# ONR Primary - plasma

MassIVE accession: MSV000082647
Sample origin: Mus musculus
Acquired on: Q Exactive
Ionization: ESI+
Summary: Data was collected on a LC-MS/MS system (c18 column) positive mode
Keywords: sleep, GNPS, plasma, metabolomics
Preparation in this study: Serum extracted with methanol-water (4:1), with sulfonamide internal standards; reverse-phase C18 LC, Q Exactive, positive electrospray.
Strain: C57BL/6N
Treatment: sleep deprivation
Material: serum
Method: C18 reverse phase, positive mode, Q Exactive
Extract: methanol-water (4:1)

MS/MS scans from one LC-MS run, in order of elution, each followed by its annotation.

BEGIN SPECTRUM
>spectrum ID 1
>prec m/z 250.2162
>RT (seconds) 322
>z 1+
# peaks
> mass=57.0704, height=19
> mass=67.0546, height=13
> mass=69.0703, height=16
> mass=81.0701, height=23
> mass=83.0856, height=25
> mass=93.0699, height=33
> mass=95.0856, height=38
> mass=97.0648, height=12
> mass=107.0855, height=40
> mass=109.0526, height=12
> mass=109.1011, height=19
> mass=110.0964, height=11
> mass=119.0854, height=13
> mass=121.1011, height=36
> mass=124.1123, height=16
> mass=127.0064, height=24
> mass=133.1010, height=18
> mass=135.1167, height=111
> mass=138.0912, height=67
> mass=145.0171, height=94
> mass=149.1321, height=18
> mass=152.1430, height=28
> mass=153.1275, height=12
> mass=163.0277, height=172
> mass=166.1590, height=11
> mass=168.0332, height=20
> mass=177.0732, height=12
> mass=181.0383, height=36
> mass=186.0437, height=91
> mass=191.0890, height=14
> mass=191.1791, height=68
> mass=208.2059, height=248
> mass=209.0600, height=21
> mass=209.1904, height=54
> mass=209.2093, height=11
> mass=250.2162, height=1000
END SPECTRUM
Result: Ion formula C16H28NO+; adduct and structure open. This ion alone may not settle the call. Confidence 0.95.
Assigned peaks: m/z 250.2162 C16H28NO+ precursor | m/z 209.1904 C14H25O+ (C2H3N lost) | m/z 208.2059 C14H26N+ (C2H2O lost) | m/z 191.1791 C14H23+ (C2H5NO lost) | m/z 166.1590 C11H20N+ (C5H8O lost) | m/z 153.1275 C10H17O+ (C6H11N lost) | m/z 152.1430 C10H18N+ (C6H10O lost) | m/z 149.1321 C11H17+ | m/z 138.0912 C8H12NO+ | m/z 135.1167 C10H15+ | m/z 133.1010 C10H13+ | m/z 124.1123 C8H14N+ | m/z 121.1011 C9H13+ | m/z 119.0854 C9H11+ | m/z 110.0964 C7H12N+ | m/z 109.1011 C8H13+ | m/z 107.0855 C8H11+ | m/z 97.0648 C6H9O+ | m/z 95.0856 C7H11+ | m/z 93.0699 C7H9+ | m/z 83.0856 C6H11+ | m/z 81.0701 C6H9+ | m/z 69.0703 C5H9+ | m/z 67.0546 C5H7+ | m/z 57.0704 C4H9+

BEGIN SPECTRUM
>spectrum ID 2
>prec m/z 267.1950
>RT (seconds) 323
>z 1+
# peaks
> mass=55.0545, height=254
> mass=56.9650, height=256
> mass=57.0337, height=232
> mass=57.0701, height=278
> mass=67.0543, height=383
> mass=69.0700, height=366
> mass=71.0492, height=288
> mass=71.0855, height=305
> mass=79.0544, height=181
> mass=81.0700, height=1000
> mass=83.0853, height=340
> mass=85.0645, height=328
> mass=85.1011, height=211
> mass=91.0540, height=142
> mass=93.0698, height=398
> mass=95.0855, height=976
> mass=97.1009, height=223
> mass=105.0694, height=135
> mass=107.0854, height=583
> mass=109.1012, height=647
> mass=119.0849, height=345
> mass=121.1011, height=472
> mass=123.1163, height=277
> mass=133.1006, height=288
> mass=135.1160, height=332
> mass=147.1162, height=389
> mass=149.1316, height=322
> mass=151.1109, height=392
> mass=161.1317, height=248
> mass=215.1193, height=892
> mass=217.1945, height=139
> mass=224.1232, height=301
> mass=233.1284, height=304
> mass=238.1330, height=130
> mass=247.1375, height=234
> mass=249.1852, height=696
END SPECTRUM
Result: Ion formula C16H27O3+; adduct and structure open. Confidence 0.99.
Assigned peaks: m/z 249.1852 C16H25O2+ (H2O lost) | m/z 161.1317 C12H17+ | m/z 151.1109 C10H15O+ | m/z 149.1316 C11H17+ | m/z 147.1162 C11H15+ | m/z 135.1160 C10H15+ | m/z 133.1006 C10H13+ | m/z 123.1163 C9H15+ | m/z 121.1011 C9H13+ | m/z 119.0849 C9H11+ | m/z 109.1012 C8H13+ | m/z 107.0854 C8H11+ | m/z 105.0694 C8H9+ | m/z 97.1009 C7H13+ | m/z 95.0855 C7H11+ | m/z 93.0698 C7H9+ | m/z 91.0540 C7H7+ | m/z 85.1011 C6H13+ | m/z 85.0645 C5H9O+ | m/z 83.0853 C6H11+ | m/z 81.0700 C6H9+ | m/z 79.0544 C6H7+ | m/z 71.0855 C5H11+ | m/z 71.0492 C4H7O+ | m/z 69.0700 C5H9+ | m/z 67.0543 C5H7+ | m/z 57.0701 C4H9+ | m/z 57.0337 C3H5O+ | m/z 55.0545 C4H7+

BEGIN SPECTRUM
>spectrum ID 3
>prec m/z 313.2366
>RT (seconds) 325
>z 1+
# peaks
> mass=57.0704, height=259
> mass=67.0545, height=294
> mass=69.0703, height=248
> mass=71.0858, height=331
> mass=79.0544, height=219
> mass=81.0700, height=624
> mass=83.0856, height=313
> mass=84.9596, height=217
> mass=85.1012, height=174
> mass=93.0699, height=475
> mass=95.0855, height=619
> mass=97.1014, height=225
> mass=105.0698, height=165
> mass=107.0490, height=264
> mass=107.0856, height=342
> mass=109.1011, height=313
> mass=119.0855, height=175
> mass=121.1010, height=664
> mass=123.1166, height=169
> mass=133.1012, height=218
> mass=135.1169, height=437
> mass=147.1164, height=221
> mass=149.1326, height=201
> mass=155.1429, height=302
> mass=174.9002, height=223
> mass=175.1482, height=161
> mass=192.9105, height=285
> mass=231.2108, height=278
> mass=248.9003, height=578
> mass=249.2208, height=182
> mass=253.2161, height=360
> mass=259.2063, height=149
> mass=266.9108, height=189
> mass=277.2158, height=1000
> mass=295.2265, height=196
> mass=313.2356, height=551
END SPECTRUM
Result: Level 3: related to the [M+H-H2O]+ ion of 8-hydroxy-8-(3-octyloxiran-2-yl)octanoic acid, CCCCCCCCC1OC1C(O)CCCCCCC(=O)O, with +O (+15.9949 Da). Ion formula C18H33O4+. The scaffold is a hypothesis.
Assigned peaks: m/z 313.2356 C18H33O4+ precursor | m/z 295.2265 C18H31O3+ (H2O lost) | m/z 277.2158 C18H29O2+ (2 H2O lost) | m/z 259.2063 C18H27O+ (3 H2O lost) | m/z 249.2208 C17H29O+ (CH2O2 + H2O lost) | m/z 155.1429 C10H19O+ | m/z 149.1326 C11H17+ | m/z 147.1164 C11H15+ | m/z 135.1169 C10H15+ | m/z 123.1166 C9H15+ | m/z 121.1010 C9H13+ | m/z 119.0855 C9H11+ | m/z 109.1011 C8H13+ | m/z 107.0856 C8H11+ | m/z 105.0698 C8H9+ | m/z 97.1014 C7H13+ | m/z 95.0855 C7H11+ | m/z 93.0699 C7H9+ | m/z 85.1012 C6H13+ | m/z 83.0856 C6H11+ | m/z 81.0700 C6H9+ | m/z 79.0544 C6H7+ | m/z 71.0858 C5H11+ | m/z 69.0703 C5H9+ | m/z 67.0545 C5H7+ | m/z 57.0704 C4H9+

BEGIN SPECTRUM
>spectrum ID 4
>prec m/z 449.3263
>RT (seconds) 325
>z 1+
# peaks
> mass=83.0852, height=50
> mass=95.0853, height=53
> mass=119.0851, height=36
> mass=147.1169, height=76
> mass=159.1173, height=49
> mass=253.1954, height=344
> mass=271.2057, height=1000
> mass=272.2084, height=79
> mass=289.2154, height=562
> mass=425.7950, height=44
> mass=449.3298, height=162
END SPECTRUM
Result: Likely formula C27H44O5 ([M+H]+, ion C27H45O5+). Confidence 0.98.
Assigned peaks: m/z 449.3298 C27H45O5+ precursor | m/z 289.2154 C19H29O2+ | m/z 271.2057 C19H27O+ | m/z 159.1173 C12H15+ | m/z 147.1169 C11H15+ | m/z 95.0853 C7H11+ | m/z 83.0852 C6H11+
Ranked candidates for C27H44O5 [M+H]+: Asperagenin, CC1C2C(CC3C4CC(O)C5CC(O)CCC5(C)C4CCC32C)OC12CCC(C)(O)CO2 0.07 | CC1C2C(CC3C4CCC5CC(O)CC(O)C5(C)C4CCC32C)OC12CCC(C)(O)CO2 0.03 | none of these 0.90

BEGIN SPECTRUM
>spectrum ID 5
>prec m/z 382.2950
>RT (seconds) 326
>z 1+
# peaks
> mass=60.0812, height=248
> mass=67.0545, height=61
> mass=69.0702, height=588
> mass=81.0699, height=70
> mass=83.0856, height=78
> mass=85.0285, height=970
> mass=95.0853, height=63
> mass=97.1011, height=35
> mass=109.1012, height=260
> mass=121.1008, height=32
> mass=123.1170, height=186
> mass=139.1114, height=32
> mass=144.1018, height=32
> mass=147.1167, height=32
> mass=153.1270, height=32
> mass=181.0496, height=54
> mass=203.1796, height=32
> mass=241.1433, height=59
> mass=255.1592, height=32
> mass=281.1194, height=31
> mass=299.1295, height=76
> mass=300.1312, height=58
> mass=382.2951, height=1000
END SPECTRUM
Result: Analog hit: CAR 18:2 | [M+H]+ | delta -42.0470 | -C3H6. Formula C22H39NO4, [M+H]+. Likely change: C3H6 fewer (shorter chain). Treat the relationship as a lead only.
Assigned peaks: m/z 382.2951 C22H40NO4+ precursor | m/z 203.1796 C15H23+ | m/z 147.1167 C11H15+ | m/z 144.1018 C7H14NO2+ | m/z 123.1170 C9H15+ | m/z 121.1008 C9H13+ | m/z 109.1012 C8H13+ | m/z 97.1011 C7H13+ | m/z 95.0853 C7H11+ | m/z 85.0285 C4H5O2+ | m/z 83.0856 C6H11+ | m/z 81.0699 C6H9+ | m/z 69.0702 C5H9+ | m/z 67.0545 C5H7+ | m/z 60.0812 C3H10N+

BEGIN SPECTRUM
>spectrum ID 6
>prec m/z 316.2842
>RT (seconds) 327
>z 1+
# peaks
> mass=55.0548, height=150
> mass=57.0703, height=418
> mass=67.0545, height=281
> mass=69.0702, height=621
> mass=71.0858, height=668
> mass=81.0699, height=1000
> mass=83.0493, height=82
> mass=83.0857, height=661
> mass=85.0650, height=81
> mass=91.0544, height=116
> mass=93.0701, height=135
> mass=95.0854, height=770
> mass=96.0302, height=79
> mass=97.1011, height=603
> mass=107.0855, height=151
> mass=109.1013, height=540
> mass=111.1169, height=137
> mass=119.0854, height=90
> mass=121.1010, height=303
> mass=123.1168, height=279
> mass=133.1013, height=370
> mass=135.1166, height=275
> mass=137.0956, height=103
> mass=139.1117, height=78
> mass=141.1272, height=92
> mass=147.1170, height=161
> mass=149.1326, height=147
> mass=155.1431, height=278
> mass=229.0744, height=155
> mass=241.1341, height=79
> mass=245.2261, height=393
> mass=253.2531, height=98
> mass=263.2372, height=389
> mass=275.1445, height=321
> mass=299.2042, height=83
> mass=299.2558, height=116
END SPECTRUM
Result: Ion formula C18H38NO3+; adduct and structure open. Confidence 1.00.
Assigned peaks: m/z 263.2372 C18H31O+ (2 H2O + NH3 lost) | m/z 253.2531 C17H33O+ (CH5NO2 lost) | m/z 245.2261 C18H29+ (H9NO3 lost) | m/z 155.1431 C10H19O+ | m/z 149.1326 C11H17+ | m/z 147.1170 C11H15+ | m/z 141.1272 C9H17O+ | m/z 139.1117 C9H15O+ | m/z 137.0956 C9H13O+ | m/z 135.1166 C10H15+ | m/z 133.1013 C10H13+ | m/z 123.1168 C9H15+ | m/z 121.1010 C9H13+ | m/z 119.0854 C9H11+ | m/z 111.1169 C8H15+ | m/z 109.1013 C8H13+ | m/z 107.0855 C8H11+ | m/z 97.1011 C7H13+ | m/z 95.0854 C7H11+ | m/z 93.0701 C7H9+ | m/z 91.0544 C7H7+ | m/z 85.0650 C5H9O+ | m/z 83.0857 C6H11+ | m/z 83.0493 C5H7O+ | m/z 81.0699 C6H9+ | m/z 71.0858 C5H11+ | m/z 69.0702 C5H9+ | m/z 67.0545 C5H7+ | m/z 57.0703 C4H9+ | m/z 55.0548 C4H7+

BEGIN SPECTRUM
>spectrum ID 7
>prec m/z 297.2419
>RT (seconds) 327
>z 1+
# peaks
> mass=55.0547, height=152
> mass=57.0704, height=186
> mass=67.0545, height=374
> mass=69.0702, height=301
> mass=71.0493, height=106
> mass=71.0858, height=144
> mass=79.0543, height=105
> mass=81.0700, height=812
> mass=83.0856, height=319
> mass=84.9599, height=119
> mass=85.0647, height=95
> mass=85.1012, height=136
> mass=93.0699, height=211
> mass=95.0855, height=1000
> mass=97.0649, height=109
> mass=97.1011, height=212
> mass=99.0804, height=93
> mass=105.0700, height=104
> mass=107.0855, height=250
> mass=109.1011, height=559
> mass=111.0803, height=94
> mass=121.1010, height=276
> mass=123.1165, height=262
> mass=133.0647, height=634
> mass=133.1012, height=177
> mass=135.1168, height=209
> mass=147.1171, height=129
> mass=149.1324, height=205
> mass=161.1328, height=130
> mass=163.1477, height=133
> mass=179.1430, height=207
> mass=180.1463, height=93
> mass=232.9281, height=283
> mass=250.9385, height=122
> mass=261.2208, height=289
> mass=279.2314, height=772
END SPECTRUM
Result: Ion formula C18H33O3+; adduct and structure open. Confidence 1.00.
Assigned peaks: m/z 279.2314 C18H31O2+ (H2O lost) | m/z 261.2208 C18H29O+ (2 H2O lost) | m/z 179.1430 C12H19O+ | m/z 163.1477 C12H19+ | m/z 161.1328 C12H17+ | m/z 149.1324 C11H17+ | m/z 147.1171 C11H15+ | m/z 135.1168 C10H15+ | m/z 133.1012 C10H13+ | m/z 133.0647 C9H9O+ | m/z 123.1165 C9H15+ | m/z 121.1010 C9H13+ | m/z 111.0803 C7H11O+ | m/z 109.1011 C8H13+ | m/z 107.0855 C8H11+ | m/z 105.0700 C8H9+ | m/z 99.0804 C6H11O+ | m/z 97.1011 C7H13+ | m/z 97.0649 C6H9O+ | m/z 95.0855 C7H11+ | m/z 93.0699 C7H9+ | m/z 85.1012 C6H13+ | m/z 85.0647 C5H9O+ | m/z 83.0856 C6H11+ | m/z 81.0700 C6H9+ | m/z 79.0543 C6H7+ | m/z 71.0858 C5H11+ | m/z 71.0493 C4H7O+ | m/z 69.0702 C5H9+ | m/z 67.0545 C5H7+ | m/z 57.0704 C4H9+ | m/z 55.0547 C4H7+

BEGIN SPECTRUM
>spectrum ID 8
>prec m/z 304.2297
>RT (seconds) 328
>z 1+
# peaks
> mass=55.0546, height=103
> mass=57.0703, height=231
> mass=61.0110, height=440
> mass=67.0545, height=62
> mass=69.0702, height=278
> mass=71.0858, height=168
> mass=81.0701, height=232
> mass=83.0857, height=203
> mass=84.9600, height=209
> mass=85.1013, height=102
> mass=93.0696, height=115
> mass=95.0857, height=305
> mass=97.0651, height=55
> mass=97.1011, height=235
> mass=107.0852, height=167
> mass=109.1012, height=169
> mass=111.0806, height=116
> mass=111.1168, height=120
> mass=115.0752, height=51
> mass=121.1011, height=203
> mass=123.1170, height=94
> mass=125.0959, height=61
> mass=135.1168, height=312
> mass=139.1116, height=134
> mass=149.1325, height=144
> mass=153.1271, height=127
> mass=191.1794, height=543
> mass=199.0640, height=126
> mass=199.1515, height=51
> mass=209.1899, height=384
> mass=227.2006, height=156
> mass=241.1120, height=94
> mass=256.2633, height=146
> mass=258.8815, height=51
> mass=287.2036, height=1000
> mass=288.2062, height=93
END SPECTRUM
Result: Ion formula C16H34NO2S+; adduct and structure open. Confidence 0.92.
Assigned peaks: m/z 287.2036 C16H31O2S+ (NH3 lost) | m/z 256.2633 C16H34NO+ (OS lost) | m/z 227.2006 C14H27O2+ (C2H7NS lost) | m/z 209.1899 C14H25O+ (C2H9NOS lost) | m/z 199.1515 C12H23S+ | m/z 191.1794 C14H23+ | m/z 153.1271 C10H17O+ | m/z 149.1325 C11H17+ | m/z 139.1116 C9H15O+ | m/z 135.1168 C10H15+ | m/z 125.0959 C8H13O+ | m/z 123.1170 C9H15+ | m/z 121.1011 C9H13+ | m/z 115.0752 C6H11O2+ | m/z 111.1168 C8H15+ | m/z 111.0806 C7H11O+ | m/z 109.1012 C8H13+ | m/z 107.0852 C8H11+ | m/z 97.1011 C7H13+ | m/z 97.0651 C6H9O+ | m/z 95.0857 C7H11+ | m/z 93.0696 C7H9+ | m/z 85.1013 C6H13+ | m/z 83.0857 C6H11+ | m/z 81.0701 C6H9+ | m/z 71.0858 C5H11+ | m/z 69.0702 C5H9+ | m/z 67.0545 C5H7+ | m/z 61.0110 C2H5S+ | m/z 57.0703 C4H9+ | m/z 55.0546 C4H7+

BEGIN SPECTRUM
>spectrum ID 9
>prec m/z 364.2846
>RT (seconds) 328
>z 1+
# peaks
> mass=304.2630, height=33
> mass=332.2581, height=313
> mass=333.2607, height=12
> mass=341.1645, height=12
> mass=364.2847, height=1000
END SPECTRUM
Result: Ion formula C22H38NO3+; adduct and structure open. Confidence 0.98.
Assigned peaks: m/z 364.2847 C22H38NO3+ precursor | m/z 332.2581 C21H34NO2+ (CH4O lost) | m/z 304.2630 C20H34NO+ (C2H4O2 lost)

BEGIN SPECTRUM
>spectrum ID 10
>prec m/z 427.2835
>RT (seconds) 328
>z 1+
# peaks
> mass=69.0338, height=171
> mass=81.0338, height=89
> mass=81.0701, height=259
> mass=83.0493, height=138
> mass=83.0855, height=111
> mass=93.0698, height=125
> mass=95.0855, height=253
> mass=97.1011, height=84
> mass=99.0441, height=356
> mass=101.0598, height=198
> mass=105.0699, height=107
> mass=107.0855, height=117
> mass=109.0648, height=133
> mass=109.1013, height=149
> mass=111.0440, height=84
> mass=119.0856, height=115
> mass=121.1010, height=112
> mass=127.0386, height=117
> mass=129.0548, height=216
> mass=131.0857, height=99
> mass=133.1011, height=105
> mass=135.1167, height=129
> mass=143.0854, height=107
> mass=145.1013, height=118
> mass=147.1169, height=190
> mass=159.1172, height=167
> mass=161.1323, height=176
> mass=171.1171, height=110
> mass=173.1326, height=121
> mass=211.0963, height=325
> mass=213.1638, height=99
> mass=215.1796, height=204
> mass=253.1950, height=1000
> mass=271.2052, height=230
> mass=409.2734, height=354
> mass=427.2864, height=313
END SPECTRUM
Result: Ion formula C27H39O4+; adduct and structure open. Confidence 0.98.
Assigned peaks: m/z 427.2864 C27H39O4+ precursor | m/z 409.2734 C27H37O3+ (H2O lost) | m/z 271.2052 C19H27O+ | m/z 253.1950 C19H25+ | m/z 215.1796 C16H23+ | m/z 213.1638 C16H21+ | m/z 211.0963 C11H15O4+ | m/z 173.1326 C13H17+ | m/z 171.1171 C13H15+ | m/z 161.1323 C12H17+ | m/z 159.1172 C12H15+ | m/z 147.1169 C11H15+ | m/z 145.1013 C11H13+ | m/z 143.0854 C11H11+ | m/z 135.1167 C10H15+ | m/z 133.1011 C10H13+ | m/z 131.0857 C10H11+ | m/z 129.0548 C6H9O3+ | m/z 127.0386 C6H7O3+ | m/z 121.1010 C9H13+ | m/z 119.0856 C9H11+ | m/z 111.0440 C6H7O2+ | m/z 109.1013 C8H13+ | m/z 109.0648 C7H9O+ | m/z 107.0855 C8H11+ | m/z 105.0699 C8H9+ | m/z 101.0598 C5H9O2+ | m/z 99.0441 C5H7O2+ | m/z 97.1011 C7H13+ | m/z 95.0855 C7H11+ | m/z 93.0698 C7H9+ | m/z 83.0855 C6H11+ | m/z 83.0493 C5H7O+ | m/z 81.0701 C6H9+ | m/z 81.0338 C5H5O+ | m/z 69.0338 C4H5O+

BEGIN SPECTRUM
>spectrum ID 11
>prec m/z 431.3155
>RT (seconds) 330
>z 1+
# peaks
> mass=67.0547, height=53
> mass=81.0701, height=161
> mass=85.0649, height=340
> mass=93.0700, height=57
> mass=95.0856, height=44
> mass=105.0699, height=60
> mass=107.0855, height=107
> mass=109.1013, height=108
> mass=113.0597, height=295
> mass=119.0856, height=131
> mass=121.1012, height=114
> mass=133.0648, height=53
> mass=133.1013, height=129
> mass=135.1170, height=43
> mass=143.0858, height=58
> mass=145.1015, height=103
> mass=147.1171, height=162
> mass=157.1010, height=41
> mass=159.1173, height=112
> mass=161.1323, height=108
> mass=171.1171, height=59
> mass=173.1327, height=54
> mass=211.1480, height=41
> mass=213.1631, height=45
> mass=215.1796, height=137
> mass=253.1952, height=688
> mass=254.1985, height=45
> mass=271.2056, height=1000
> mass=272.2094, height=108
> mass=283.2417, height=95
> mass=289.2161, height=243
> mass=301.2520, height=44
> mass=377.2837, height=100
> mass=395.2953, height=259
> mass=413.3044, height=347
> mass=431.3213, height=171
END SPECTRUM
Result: Likely formula C27H42O4 ([M+H]+, ion C27H43O4+). Class: Steroids and steroid derivatives. Confidence 0.96.
Assigned peaks: m/z 413.3044 C27H41O3+ (H2O lost) | m/z 395.2953 C27H39O2+ (2 H2O lost) | m/z 377.2837 C27H37O+ (3 H2O lost) | m/z 301.2520 C21H33O+ | m/z 289.2161 C19H29O2+ | m/z 283.2417 C21H31+ | m/z 271.2056 C19H27O+ | m/z 253.1952 C19H25+ | m/z 215.1796 C16H23+ | m/z 213.1631 C16H21+ | m/z 211.1480 C16H19+ | m/z 173.1327 C13H17+ | m/z 171.1171 C13H15+ | m/z 161.1323 C12H17+ | m/z 159.1173 C12H15+ | m/z 157.1010 C12H13+ | m/z 147.1171 C11H15+ | m/z 145.1015 C11H13+ | m/z 143.0858 C11H11+ | m/z 135.1170 C10H15+ | m/z 133.1013 C10H13+ | m/z 133.0648 C9H9O+ | m/z 121.1012 C9H13+ | m/z 119.0856 C9H11+ | m/z 113.0597 C6H9O2+ | m/z 109.1013 C8H13+ | m/z 107.0855 C8H11+ | m/z 105.0699 C8H9+ | m/z 95.0856 C7H11+ | m/z 93.0700 C7H9+ | m/z 85.0649 C5H9O+ | m/z 81.0701 C6H9+ | m/z 67.0547 C5H7+

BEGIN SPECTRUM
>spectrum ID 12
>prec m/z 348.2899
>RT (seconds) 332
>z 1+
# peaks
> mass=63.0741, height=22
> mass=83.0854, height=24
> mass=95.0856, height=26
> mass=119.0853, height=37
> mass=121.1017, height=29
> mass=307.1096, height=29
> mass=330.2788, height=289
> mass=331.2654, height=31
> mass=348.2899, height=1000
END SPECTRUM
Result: Ion formula C22H38NO2+; adduct and structure open. Confidence 1.00.
Assigned peaks: m/z 348.2899 C22H38NO2+ precursor | m/z 330.2788 C22H36NO+ (H2O lost) | m/z 121.1017 C9H13+ | m/z 119.0853 C9H11+ | m/z 95.0856 C7H11+ | m/z 83.0854 C6H11+

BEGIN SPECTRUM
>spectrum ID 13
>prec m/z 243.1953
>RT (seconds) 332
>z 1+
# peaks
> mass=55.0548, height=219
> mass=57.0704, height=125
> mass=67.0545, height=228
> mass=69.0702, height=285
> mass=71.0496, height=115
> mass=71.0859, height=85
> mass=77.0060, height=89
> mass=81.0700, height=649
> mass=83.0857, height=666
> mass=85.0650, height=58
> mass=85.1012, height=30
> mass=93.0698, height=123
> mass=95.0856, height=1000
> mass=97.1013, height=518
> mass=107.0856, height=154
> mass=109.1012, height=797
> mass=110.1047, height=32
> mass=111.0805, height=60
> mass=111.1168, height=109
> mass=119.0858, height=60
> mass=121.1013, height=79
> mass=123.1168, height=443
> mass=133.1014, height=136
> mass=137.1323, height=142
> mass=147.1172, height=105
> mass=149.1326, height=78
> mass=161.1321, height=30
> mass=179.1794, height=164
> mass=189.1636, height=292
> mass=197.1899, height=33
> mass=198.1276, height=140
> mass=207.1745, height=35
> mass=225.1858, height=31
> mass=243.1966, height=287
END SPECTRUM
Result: Level 3: related to FA 18:2;O, with -C4H6 (-54.0470 Da). So [M+H]+ of C14H26O3. Treat the relationship as a lead only.
Assigned peaks: m/z 243.1966 C14H27O3+ precursor | m/z 225.1858 C14H25O2+ (H2O lost) | m/z 207.1745 C14H23O+ (2 H2O lost) | m/z 189.1636 C14H21+ (3 H2O lost) | m/z 161.1321 C12H17+ (C2H10O3 lost) | m/z 149.1326 C11H17+ (C3H10O3 lost) | m/z 147.1172 C11H15+ (C3H12O3 lost) | m/z 137.1323 C10H17+ | m/z 133.1014 C10H13+ | m/z 123.1168 C9H15+ | m/z 121.1013 C9H13+ | m/z 119.0858 C9H11+ | m/z 111.1168 C8H15+ | m/z 111.0805 C7H11O+ | m/z 109.1012 C8H13+ | m/z 107.0856 C8H11+ | m/z 97.1013 C7H13+ | m/z 95.0856 C7H11+ | m/z 93.0698 C7H9+ | m/z 85.1012 C6H13+ | m/z 85.0650 C5H9O+ | m/z 83.0857 C6H11+ | m/z 81.0700 C6H9+ | m/z 71.0859 C5H11+ | m/z 71.0496 C4H7O+ | m/z 69.0702 C5H9+ | m/z 67.0545 C5H7+ | m/z 57.0704 C4H9+ | m/z 55.0548 C4H7+

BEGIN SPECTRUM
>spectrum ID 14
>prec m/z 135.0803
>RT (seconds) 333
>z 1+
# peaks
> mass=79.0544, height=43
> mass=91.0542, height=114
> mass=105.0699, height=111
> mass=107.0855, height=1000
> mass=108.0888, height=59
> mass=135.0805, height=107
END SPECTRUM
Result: Ion formula C9H11O+; adduct and structure open. Confidence 1.00.
Assigned peaks: m/z 135.0805 C9H11O+ precursor | m/z 107.0855 C8H11+ (CO lost) | m/z 105.0699 C8H9+ (CH2O lost) | m/z 91.0542 C7H7+ (C2H4O lost) | m/z 79.0544 C6H7+ (C3H4O lost)

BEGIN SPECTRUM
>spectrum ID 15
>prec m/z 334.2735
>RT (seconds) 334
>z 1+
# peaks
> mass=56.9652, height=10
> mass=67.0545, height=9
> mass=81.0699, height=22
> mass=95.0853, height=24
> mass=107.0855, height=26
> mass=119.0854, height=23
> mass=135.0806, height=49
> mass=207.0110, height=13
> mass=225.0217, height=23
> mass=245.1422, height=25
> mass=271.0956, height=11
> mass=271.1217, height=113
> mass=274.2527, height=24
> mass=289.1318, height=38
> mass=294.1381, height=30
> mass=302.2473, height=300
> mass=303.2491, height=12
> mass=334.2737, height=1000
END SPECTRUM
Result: Ion formula C21H36NO2+; adduct and structure open. Confidence 0.92.
Assigned peaks: m/z 334.2737 C21H36NO2+ precursor | m/z 302.2473 C20H32NO+ (CH4O lost) | m/z 274.2527 C19H32N+ (C2H4O2 lost) | m/z 135.0806 C9H11O+ | m/z 119.0854 C9H11+ | m/z 107.0855 C8H11+ | m/z 95.0853 C7H11+ | m/z 81.0699 C6H9+
Ranked candidates for C21H35NO2 [M+H]+: COC1(OC)CC2CCC3C(CCC4(C)C(=N)CCC34)C2CC1C 0.05 | COC1C(C)CC2C3CCC4N(C)C(=O)CCC4(C)C3CCC21C 0.05 | COCC1CCC2C3CCC4N(C)C(=O)CCC4(C)C3CCC12C 0.04 | COC1(C)CC2C3CCC4N(C)C(=O)CCC4(C)C3CCC2(C)C1 0.03 | COC1CC2C3C(C)CC4N(C)C(=O)CCC4(C)C3CCC2(C)C1 0.03 | none of these 0.80

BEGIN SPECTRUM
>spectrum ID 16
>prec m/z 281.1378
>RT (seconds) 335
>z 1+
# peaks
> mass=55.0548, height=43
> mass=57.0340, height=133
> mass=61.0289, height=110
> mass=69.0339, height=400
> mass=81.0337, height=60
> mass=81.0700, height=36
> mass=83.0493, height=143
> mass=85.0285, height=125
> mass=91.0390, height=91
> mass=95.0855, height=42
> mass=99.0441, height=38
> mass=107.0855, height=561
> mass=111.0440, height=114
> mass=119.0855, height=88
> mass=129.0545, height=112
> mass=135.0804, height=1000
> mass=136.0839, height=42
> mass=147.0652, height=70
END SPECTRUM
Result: Ion formula C15H21O5+; adduct and structure open. Confidence 1.00.
Assigned peaks: m/z 147.0652 C6H11O4+ | m/z 135.0804 C9H11O+ | m/z 129.0545 C6H9O3+ | m/z 119.0855 C9H11+ | m/z 111.0440 C6H7O2+ | m/z 107.0855 C8H11+ | m/z 95.0855 C7H11+ | m/z 91.0390 C3H7O3+ | m/z 85.0285 C4H5O2+ | m/z 83.0493 C5H7O+ | m/z 81.0337 C5H5O+ | m/z 69.0339 C4H5O+ | m/z 61.0289 C2H5O2+ | m/z 57.0340 C3H5O+ | m/z 55.0548 C4H7+
Ranked candidates for C15H22O6 [M+H-H2O]+: Cc1ccc(C2OC(CO)C(O)C(C(O)CO)O2)cc1C 0.27 | Cc1ccc(C2OCC(O)C(C(O)C(O)CO)O2)cc1C 0.09 | Cc1ccc(C2OCC(O)C(C(O)C(O)CO)O2)c(C)c1 0.07 | none of these 0.57

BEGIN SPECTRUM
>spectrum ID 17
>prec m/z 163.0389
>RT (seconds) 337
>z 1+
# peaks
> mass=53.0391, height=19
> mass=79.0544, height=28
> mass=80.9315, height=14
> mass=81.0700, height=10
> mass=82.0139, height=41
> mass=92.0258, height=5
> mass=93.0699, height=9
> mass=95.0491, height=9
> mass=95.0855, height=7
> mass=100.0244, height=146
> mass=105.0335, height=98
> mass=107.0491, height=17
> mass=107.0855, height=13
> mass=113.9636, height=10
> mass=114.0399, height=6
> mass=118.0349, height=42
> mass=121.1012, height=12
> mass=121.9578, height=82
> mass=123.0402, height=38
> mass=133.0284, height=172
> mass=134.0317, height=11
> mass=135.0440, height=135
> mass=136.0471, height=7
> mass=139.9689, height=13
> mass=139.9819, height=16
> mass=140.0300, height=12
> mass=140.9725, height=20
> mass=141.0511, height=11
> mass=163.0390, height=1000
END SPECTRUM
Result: Likely formula C9H6O3 ([M+H]+, ion C9H7O3+). Confidence 0.98.
Assigned peaks: m/z 163.0390 C9H7O3+ precursor | m/z 135.0440 C8H7O2+ (CO lost) | m/z 133.0284 C8H5O2+ (CH2O lost) | m/z 107.0491 C7H7O+ (C2O2 lost) | m/z 105.0335 C7H5O+ (C2H2O2 lost) | m/z 79.0544 C6H7+ (C3O3 lost)
Ranked candidates: 4-Methylphthalic anhydride, Cc1ccc2c(c1)C(=O)OC2=O as [M+H]+ 0.47 | 3-hydroxy-4-methoxy-3H-2-benzofuran-1-one, COc1cccc2c1C(O)OC2=O as [M+H-H2O]+ 0.05 | 3-oxo-1H-2-benzofuran-1-carbaldehyde, O=CC1OC(=O)c2ccccc21 as [M+H]+ 0.04 | none of these 0.44

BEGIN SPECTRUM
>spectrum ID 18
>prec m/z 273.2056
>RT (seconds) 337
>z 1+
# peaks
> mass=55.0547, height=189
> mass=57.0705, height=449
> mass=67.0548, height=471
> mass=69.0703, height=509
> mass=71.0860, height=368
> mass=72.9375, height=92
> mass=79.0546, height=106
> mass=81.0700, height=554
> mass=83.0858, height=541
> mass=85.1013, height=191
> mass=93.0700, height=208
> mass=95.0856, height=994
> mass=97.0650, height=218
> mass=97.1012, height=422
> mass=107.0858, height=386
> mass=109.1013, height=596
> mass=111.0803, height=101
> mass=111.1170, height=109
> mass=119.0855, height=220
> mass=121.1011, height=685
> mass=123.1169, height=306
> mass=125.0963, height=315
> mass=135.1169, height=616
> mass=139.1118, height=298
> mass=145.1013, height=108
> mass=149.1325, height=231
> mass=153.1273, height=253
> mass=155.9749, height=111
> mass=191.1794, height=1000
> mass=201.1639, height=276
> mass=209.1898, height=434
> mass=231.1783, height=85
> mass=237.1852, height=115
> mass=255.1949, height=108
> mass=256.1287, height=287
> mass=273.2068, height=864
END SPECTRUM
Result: Likely formula C15H28O4 ([M+H]+, ion C15H29O4+). Class: Fatty Acyls. Confidence 0.99.
Assigned peaks: m/z 273.2068 C15H29O4+ precursor | m/z 255.1949 C15H27O3+ (H2O lost) | m/z 237.1852 C15H25O2+ (2 H2O lost) | m/z 209.1898 C14H25O+ (CH2O2 + H2O lost) | m/z 201.1639 C15H21+ (H8O4 lost) | m/z 191.1794 C14H23+ (CH6O4 lost) | m/z 153.1273 C10H17O+ | m/z 149.1325 C11H17+ | m/z 145.1013 C11H13+ | m/z 139.1118 C9H15O+ | m/z 135.1169 C10H15+ | m/z 125.0963 C8H13O+ | m/z 123.1169 C9H15+ | m/z 121.1011 C9H13+ | m/z 119.0855 C9H11+ | m/z 111.1170 C8H15+ | m/z 111.0803 C7H11O+ | m/z 109.1013 C8H13+ | m/z 107.0858 C8H11+ | m/z 97.1012 C7H13+ | m/z 97.0650 C6H9O+ | m/z 95.0856 C7H11+ | m/z 93.0700 C7H9+ | m/z 85.1013 C6H13+ | m/z 83.0858 C6H11+ | m/z 81.0700 C6H9+ | m/z 79.0546 C6H7+ | m/z 71.0860 C5H11+ | m/z 69.0703 C5H9+ | m/z 67.0548 C5H7+ | m/z 57.0705 C4H9+ | m/z 55.0547 C4H7+
Ranked candidates for C15H28O4 [M+H]+: Pentadecanedioic acid, O=C(O)CCCCCCCCCCCCCC(=O)O 0.46 | none of these 0.54
